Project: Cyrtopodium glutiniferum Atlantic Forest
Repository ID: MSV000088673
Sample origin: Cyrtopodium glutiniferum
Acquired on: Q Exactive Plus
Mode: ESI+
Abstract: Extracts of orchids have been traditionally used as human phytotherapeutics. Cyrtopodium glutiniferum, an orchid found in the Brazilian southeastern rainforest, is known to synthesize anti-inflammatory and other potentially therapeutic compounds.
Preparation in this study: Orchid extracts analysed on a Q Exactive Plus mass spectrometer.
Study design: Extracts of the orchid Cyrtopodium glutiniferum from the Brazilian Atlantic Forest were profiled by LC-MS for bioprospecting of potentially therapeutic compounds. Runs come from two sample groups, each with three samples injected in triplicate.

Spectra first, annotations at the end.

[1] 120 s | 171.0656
139.0394[10000] "C7H7O3+"
111.0447[6846] "C6H7O2+"
89.0717[1753]
86.0608[1686]
72.0452[1462]
140.0428[1440]
69.0344[1232] "C4H5O+"
65.0395[1169] "C5H5+"
171.0657[830] "precursor"
83.0500[794] "C5H7O+"
[2] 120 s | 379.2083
295.1662[10000] "C15H23N2O4+"
72.0816[9165] "C4H10N+"
343.1874[8442] "C16H27N2O6+"
150.0919[6870] "C9H12NO+"
216.1238[6514] "C10H18NO4+"
361.1979[5767] "C16H29N2O7+"
379.2089[4478] "precursor"
104.0713[3293] "C4H10NO2+"
198.1130[3201] "C10H16NO3+"
84.0815[2659] "C5H10N+"
[3] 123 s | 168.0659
140.0347[10000] "C6H6NO3+"
138.0554[5576] "C7H8NO2+"
151.0871[4563]
96.0451[4475] "C5H6NO+"
133.0765[2468]
126.0555[1737] "C6H8NO2+"
141.0383[1075]
94.0294[1009] "C5H4NO+"
95.0611[986]
139.0589[890]
[4] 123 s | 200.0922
182.0819[10000] "C9H12NO3+"
200.0924[2266] "precursor"
140.0711[1528] "C7H10NO2+"
183.0860[1494]
154.0868[1310] "C8H12NO2+"
136.0762[1034] "C8H10NO+"
112.0764[1024] "C6H10NO+"
164.0711[1005] "C9H10NO2+"
122.0607[922] "C7H8NO+"
110.0607[779] "C6H8NO+"
[5] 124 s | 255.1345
255.1347[10000] "precursor"
169.0978[4680] "C8H13N2O2+"
87.0449[1418] "C4H7O2+"
210.1131[829] "C11H16NO3+"
123.0921[676] "C7H11N2+"
126.0555[594] "C6H8NO2+"
170.1016[555]
165.1390[519] "C10H17N2+"
238.0726[514]
194.0820[487] "C10H12NO3+"
[6] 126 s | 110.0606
110.0607[10000] "precursor"
83.0500[1240] "C5H7O+"
82.0659[756] "C5H8N+"
55.0552[598] "C4H7+"
65.0395[307] "C5H5+"
93.0454[285]
69.0344[244] "C4H5O+"
68.0503[205] "C4H6N+"
83.0610[199]
67.0424[125]
[7] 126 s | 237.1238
237.1241[10000] "precursor"
219.1134[1826] "C12H15N2O2+"
159.0924[1702] "C10H11N2+"
178.0867[1471] "C10H12NO2+"
191.0643[1183]
124.0399[1125] "C6H6NO2+"
192.0660[1098] "C10H10NO3+"
220.0972[888] "C12H14NO3+"
145.0767[828] "C9H9N2+"
201.1028[775] "C12H13N2O+"
[8] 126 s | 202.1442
156.1388[10000] "C9H18NO+"
202.1444[1838] "precursor"
70.0660[1521] "C4H8N+"
157.1424[1477]
88.0765[1252] "C4H10NO+"
86.0608[834] "C4H8NO+"
85.0894[803]
69.0707[668] "C5H9+"
158.1181[654] "C8H16NO2+"
138.1282[616] "C9H16N+"
[9] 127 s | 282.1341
264.1239[10000] "C14H18NO4+"
121.0654[8418] "C8H9O+"
137.0602[6201] "C8H9O2+"
265.1236[2974]
114.1032[2776]
120.0814[2681] "C8H10N+"
114.9619[2600]
132.0813[2396] "C9H10N+"
282.1332[2107] "precursor"
154.0868[1281] "C8H12NO2+"
[10] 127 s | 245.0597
142.0326[10000] "C6H8NOS+"
124.0763[3169] "C7H10NO+"
170.0276[2400] "C7H8NO2S+"
114.0378[1267] "C5H8NS+"
80.0502[1114] "C5H6N+"
143.0361[880]
245.0597[867] "precursor"
200.1285[659]
83.0499[384]
156.0487[378]
[11] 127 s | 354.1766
139.0758[10000] "C8H11O2+"
157.0865[5127] "C8H13O3+"
175.0972[5020] "C8H15O4+"
79.0550[2277] "C6H7+"
70.0660[2025]
121.0652[1869] "C8H9O+"
93.0707[1792] "C7H9+"
107.0497[1522] "C7H7O+"
103.0762[1422] "C5H11O2+"
61.0294[1359] "C2H5O2+"
[12] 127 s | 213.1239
126.0919[10000] "C7H12NO+"
84.0815[9414] "C5H10N+"
127.0953[1152]
85.0848[742]
213.1237[227] "precursor"
196.0976[220]
111.0447[156]
70.0660[154]
117.0553[143]
88.0765[136]
[13] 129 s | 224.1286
107.0498[10000] "C7H7O+"
224.1284[8848] "precursor"
118.0868[5317] "C5H12NO2+"
93.0706[4231] "C7H9+"
138.0553[3254] "C7H8NO2+"
165.0549[3191] "C9H9O3+"
121.0654[2888] "C8H9O+"
164.0709[2367] "C9H10NO2+"
87.0448[2278] "C4H7O2+"
206.0815[2228]
[14] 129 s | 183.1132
97.0768[10000] "C5H9N2+"
183.1134[9199] "precursor"
124.0399[6646] "C6H6NO2+"
166.0504[5117]
94.0659[5098] "C6H8N+"
87.0448[3555] "C4H7O2+"
80.0503[3381] "C5H6N+"
137.0713[1771] "C7H9N2O+"
68.0504[1633] "C4H6N+"
95.0612[1404] "C5H7N2+"
[15] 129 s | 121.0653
121.0653[10000] "precursor"
93.0706[4500] "C7H9+"
103.0549[3635] "C8H7+"
91.0549[3330] "C7H7+"
94.0659[2720]
94.0294[1262]
80.0502[900]
95.0499[809] "C6H7O+"
104.0581[801]
94.0738[681]
[16] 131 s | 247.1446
247.1449[10000] "precursor"
84.0816[1802] "C5H10N+"
82.0659[458] "C5H8N+"
96.0816[256] "C6H10N+"
86.0972[149] "C5H12N+"
85.0850[144]
178.0870[122] "C10H12NO2+"
[17] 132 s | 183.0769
124.0399[10000] "C6H6NO2+"
94.0659[7500] "C6H8N+"
166.0504[7168] "C8H8NO3+"
80.0503[5205] "C5H6N+"
97.0768[5186] "C5H9N2+"
137.0713[3003] "C7H9N2O+"
68.0504[2646] "C4H6N+"
95.0610[1927] "C5H7N2+"
87.0448[1753] "C4H7O2+"
96.0451[1624] "C5H6NO+"
[18] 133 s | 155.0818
84.0815[10000] "C5H10N+"
110.0605[6489] "C6H8NO+"
127.0871[4595] "C6H11N2O+"
155.0820[4265] "precursor"
138.0553[4084] "C7H8NO2+"
110.0718[3972]
70.0660[3884] "C4H8N+"
100.0763[3875] "C5H10NO+"
82.0659[3162] "C5H8N+"
137.0712[1971] "C7H9N2O+"
[19] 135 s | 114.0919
114.0920[10000] "precursor"
79.0551[681] "C6H7+"
69.0708[562] "C5H9+"
96.0816[537] "C6H10N+"
86.0609[456] "C4H8NO+"
70.0660[428] "C4H8N+"
68.0504[421] "C4H6N+"
69.0343[355] "C4H5O+"
97.0291[233]
97.0658[233] "C6H9O+"
[20] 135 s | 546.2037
187.0607[10000] "C8H11O5+"
205.0711[7256] "C8H13O6+"
85.0292[6567] "C4H5O2+"
120.0813[4036]
109.0291[3879] "C6H5O2+"
127.0396[3596] "C6H7O3+"
70.0660[3335]
163.0608[3320] "C6H11O5+"
84.0816[3162]
166.0863[2825] "C9H12NO2+"

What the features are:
1 (171.0656): Ion C8H11O4+, likely [M+H]+ of C8H10O4; structure open.
2 (379.2083): Ion C16H31N2O8+, likely [M+H]+ of C16H30N2O8; structure open.
Candidates for C16H30N2O8 [M+H]+, with the chance of each: CC(C)C(NC(=O)C(NCC(=O)C(O)C(O)C(O)CO)C(C)C)C(=O)O (in silico), p=0.12; CC(C)C(NC(=O)C(NCC1(O)OC(CO)C(O)C1O)C(C)C)C(=O)O (in silico), p=0.04; not listed, p=0.84
3 (168.0659): Ion C8H10NO3+, likely [M+H]+ of C8H9NO3; structure open.
4 (200.0922): Composition C9H14NO4+; not identified further.
5 (255.1345): Ion C12H19N2O4+, likely [M+H]+ of C12H18N2O4; structure open.
Candidates for C12H18N2O4 [M+H]+, with the chance of each: CC(O)C1C(=O)N2C(C(=O)O)=C(CCCN)CC12, p=0.20; Aldosine, O=C(O)C1CCC(C2CCCC(C(=O)O)N2)=CN1, p=0.04; not listed, p=0.76
6 (110.0606): Composition C6H8NO+; not identified further.
7 (237.1238): Composition C12H17N2O3+; not identified further.
8 (202.1442): Ion C10H20NO3+, likely [M+H]+ of C10H19NO3; structure open. Class: Carboxylic acids and derivatives.
Candidates for C10H19NO3 [M+H]+, with the chance of each: CC(=O)C(C)NC(CC(C)C)C(=O)O (in silico), p=0.08; CCC(C)C(NC(C)C(C)=O)C(=O)O (in silico), p=0.07; not listed, p=0.85
9 (282.1341): Composition C14H20NO5+; not identified further.
Candidates for C14H19NO5 [M+H]+, with the chance of each: O=C(O)CCCC(NCCc1ccc(O)cc1)C(=O)O, p=0.10; not listed, p=0.90
10 (245.0597): Ion C9H13N2O4S+, likely [M+H]+ of C9H12N2O4S; structure open. Class: Carboxylic acids and derivatives.
11 (354.1766): Composition C14H28NO9+; not identified further.
12 (213.1239): Composition C10H17N2O3+; not identified further. Possibly formed in the source.
13 (224.1286): Composition C12H18NO3+; not identified further.
14 (183.1132): Composition C9H15N2O2+; not identified further.
15 (121.0653): Composition C8H9O+; not identified further.
16 (247.1446): Composition C14H19N2O2+; not identified further.
17 (183.0769): Ion C8H11N2O3+, likely [M+H]+ of C8H10N2O3; structure open.
18 (155.0818): Composition C7H11N2O2+; not identified further.
19 (114.0919): Composition C6H12NO+; not identified further.
20 (546.2037): Composition C20H36NO16+; not identified further.
